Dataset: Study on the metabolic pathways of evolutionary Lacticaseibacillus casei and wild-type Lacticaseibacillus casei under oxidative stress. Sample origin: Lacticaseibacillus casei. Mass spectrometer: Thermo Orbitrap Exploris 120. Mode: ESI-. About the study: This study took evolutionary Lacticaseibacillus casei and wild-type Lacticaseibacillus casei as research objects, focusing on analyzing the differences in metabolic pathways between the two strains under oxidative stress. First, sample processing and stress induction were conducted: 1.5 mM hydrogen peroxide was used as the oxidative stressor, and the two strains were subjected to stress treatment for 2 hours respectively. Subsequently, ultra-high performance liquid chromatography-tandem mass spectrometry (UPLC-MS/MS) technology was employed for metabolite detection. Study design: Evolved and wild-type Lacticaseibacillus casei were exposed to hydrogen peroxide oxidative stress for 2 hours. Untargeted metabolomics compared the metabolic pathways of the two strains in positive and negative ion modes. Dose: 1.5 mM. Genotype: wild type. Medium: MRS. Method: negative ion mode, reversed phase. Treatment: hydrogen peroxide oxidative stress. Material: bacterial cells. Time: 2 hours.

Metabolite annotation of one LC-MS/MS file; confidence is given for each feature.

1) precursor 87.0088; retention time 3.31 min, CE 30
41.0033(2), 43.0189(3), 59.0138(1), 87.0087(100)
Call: Ion formula C3H3O3-; adduct and structure open. Confidence 1.00.
Annotated peaks: 41.0033 C2HO- (loss of CH2O2); 43.0189 C2H3O- (loss of CO2); 59.0138 C2H3O2- (loss of CO); 87.0087 C3H3O3- precursor

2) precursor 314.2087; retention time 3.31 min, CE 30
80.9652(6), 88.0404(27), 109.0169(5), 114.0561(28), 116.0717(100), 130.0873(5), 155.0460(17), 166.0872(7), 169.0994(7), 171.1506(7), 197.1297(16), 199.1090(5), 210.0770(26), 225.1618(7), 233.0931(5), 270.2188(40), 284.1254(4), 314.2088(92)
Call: Likely formula C15H29N3O4 ([M-H]-, ion C15H28N3O4-). Confidence 0.99.
Ranked candidates for C15H29N3O4 [M-H]-: CC(C)C(N)C(=O)NC(C(=O)NC(C(=O)O)C(C)C)C(C)C 15%; none of these 85%
Annotated peaks: 88.0404 C3H6NO2-; 114.0561 C5H8NO2-; 116.0717 C5H10NO2-; 130.0873 C6H12NO2-; 155.0460 C6H7N2O3-; 166.0872 C9H12NO2-; 171.1506 C9H19N2O-; 197.1297 C10H17N2O2-; 199.1090 C9H15N2O3-; 225.1618 C12H21N2O2- (loss of C3H7NO2); 270.2188 C14H28N3O2- (loss of CO2); 314.2088 C15H28N3O4- precursor

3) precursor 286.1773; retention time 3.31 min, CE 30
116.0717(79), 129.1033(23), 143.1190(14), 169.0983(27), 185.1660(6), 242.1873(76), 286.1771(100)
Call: Ion formula C13H24N3O4-; adduct and structure open. Class: Polypeptides. May be an in-source fragment. Confidence 1.00.
Annotated peaks: 116.0717 C5H10NO2-; 129.1033 C6H13N2O-; 143.1190 C7H15N2O-; 169.0983 C8H13N2O2-; 185.1660 C10H21N2O-; 242.1873 C12H24N3O2- (loss of CO2); 286.1771 C13H24N3O4- precursor

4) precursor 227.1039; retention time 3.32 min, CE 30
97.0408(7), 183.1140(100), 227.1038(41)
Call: Ion formula C10H15N2O4-; adduct and structure open. Class: Carboxylic acids and derivatives. Confidence 1.00.
Annotated peaks: 97.0408 C4H5N2O-; 183.1140 C9H15N2O2- (loss of CO2); 227.1038 C10H15N2O4- precursor

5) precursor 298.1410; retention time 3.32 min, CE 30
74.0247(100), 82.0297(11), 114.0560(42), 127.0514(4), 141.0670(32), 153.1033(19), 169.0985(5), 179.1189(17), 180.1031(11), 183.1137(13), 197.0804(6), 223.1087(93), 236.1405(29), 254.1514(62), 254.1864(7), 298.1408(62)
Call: Ion formula C13H20N3O5-; adduct and structure open. May be an in-source fragment. Confidence 1.00.
Annotated peaks: 74.0247 C2H4NO2-; 82.0297 C4H4NO-; 114.0560 C5H8NO2-; 127.0514 C5H7N2O2-; 141.0670 C6H9N2O2-; 153.1033 C8H13N2O-; 169.0985 C8H13N2O2-; 179.1189 C10H15N2O-; 180.1031 C10H14NO2-; 183.1137 C9H15N2O2-; 223.1087 C11H15N2O3- (loss of C2H5NO2); 236.1405 C12H18N3O2- (loss of CH2O3); 254.1514 C12H20N3O3- (loss of CO2); 298.1408 C13H20N3O5- precursor
